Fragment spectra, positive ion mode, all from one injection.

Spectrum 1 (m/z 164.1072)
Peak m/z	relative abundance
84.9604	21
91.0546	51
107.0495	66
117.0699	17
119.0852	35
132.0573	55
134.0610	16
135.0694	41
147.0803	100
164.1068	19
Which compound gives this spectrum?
The ion is C10H14NO+. It comes off at 34 s.
Peak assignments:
- 91.0546 C7H7+ loss of C3H7NO
- 107.0495 C7H7O+ loss of C3H7N
- 117.0699 C9H9+ loss of CH5NO
- 119.0852 C9H11+ loss of CH3NO
- 132.0573 C9H8O+•
- 147.0803 C10H11O+ loss of NH3
- 164.1068 C10H14NO+ precursor

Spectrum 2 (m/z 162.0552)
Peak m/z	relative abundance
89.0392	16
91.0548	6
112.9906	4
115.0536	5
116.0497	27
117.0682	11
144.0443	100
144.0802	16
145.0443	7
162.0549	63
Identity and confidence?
Likely formula C9H7NO2 ([M+H]+, ion C9H8NO2+). It comes off at 90 s.
Peak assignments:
- 89.0392 C7H5+ loss of C2H3NO2
- 91.0548 C7H7+ loss of C2HNO2
- 116.0497 C8H6N+ loss of CH2O2
- 144.0443 C9H6NO+ loss of H2O
- 162.0549 C9H8NO2+ precursor
Candidates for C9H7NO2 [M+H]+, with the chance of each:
- 21% 2,4-Quinolinediol, Oc1cc(O)c2ccccc2n1
- 6% 2,8-Quinolinediol, O=c1ccc2cccc(O)c2[nH]1
- 4% quinoline-2,6-diol, Oc1ccc2nc(O)ccc2c1
- 4% 7-hydroxy-1H-quinolin-2-one, O=c1ccc2ccc(O)cc2[nH]1
- 65% not listed

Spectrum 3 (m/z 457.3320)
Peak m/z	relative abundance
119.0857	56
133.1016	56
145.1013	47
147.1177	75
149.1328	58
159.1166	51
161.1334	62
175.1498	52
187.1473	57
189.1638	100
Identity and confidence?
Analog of Betulonic acid (C=C(C)C1CCC2(C(=O)O)CCC3(C)C(CCC4C5(C)CCC(=O)C(C)(C)C5CCC43C)C12); mass difference +1.9793, +O -CH2. So [M+H]+ of C29H44O4. The link is tentative. It comes off at 340 s.
Peak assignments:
- 119.0857 C9H11+
- 133.1016 C10H13+
- 145.1013 C11H13+
- 147.1177 C11H15+
- 149.1328 C11H17+
- 159.1166 C12H15+
- 161.1334 C12H17+
- 189.1638 C14H21+

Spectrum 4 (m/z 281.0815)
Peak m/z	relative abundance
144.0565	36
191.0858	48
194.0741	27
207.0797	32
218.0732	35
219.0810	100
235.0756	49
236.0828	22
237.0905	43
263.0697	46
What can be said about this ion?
The ion is C17H13O4+. Another ion of the same compound would help confirm this. It comes off at 214 s.
Peak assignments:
- 144.0565 C10H8O+•
- 191.0858 C15H11+ loss of C2H2O4
- 194.0741 C14H10O+•
- 218.0732 C16H10O+•
- 219.0810 C16H11O+ loss of CH2O3
- 235.0756 C16H11O2+ loss of CH2O2
- 236.0828 C16H12O2+•

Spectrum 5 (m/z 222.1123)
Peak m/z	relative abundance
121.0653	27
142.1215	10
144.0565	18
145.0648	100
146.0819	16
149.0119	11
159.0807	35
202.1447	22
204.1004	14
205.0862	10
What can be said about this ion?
The ion is C12H16NO3+. It comes off at 42 s.
Peak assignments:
- 121.0653 C8H9O+ loss of C4H7NO2
- 144.0565 C10H8O+•
- 145.0648 C10H9O+ loss of C2H7NO2
- 146.0819 C6H12NO3+ loss of C6H4
- 159.0807 C11H11O+ loss of CH5NO2
- 205.0862 C12H13O3+ loss of NH3

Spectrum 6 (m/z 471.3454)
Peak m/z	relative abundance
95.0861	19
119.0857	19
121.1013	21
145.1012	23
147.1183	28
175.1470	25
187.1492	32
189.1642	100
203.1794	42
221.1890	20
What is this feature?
Likely formula C30H46O4 ([M+H]+, ion C30H47O4+). Likely class: Prenol lipids. It comes off at 273 s.
Peak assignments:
- 95.0861 C7H11+
- 119.0857 C9H11+
- 121.1013 C9H13+
- 145.1012 C11H13+
- 187.1492 C14H19+
- 189.1642 C14H21+
- 203.1794 C15H23+

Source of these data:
Source: Ceratotherium simum simum
Mass spectrometer: maXis
Study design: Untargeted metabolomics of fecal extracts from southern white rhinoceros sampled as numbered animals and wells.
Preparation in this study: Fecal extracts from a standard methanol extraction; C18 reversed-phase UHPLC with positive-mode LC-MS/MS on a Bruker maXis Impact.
This injection: extract: methanol; method: C18 RP-UHPLC, positive mode, Bruker maXis Impact; material: feces
Data set: SD Zoo - TheWilds - Maxis
Keywords: Rhino, fecal
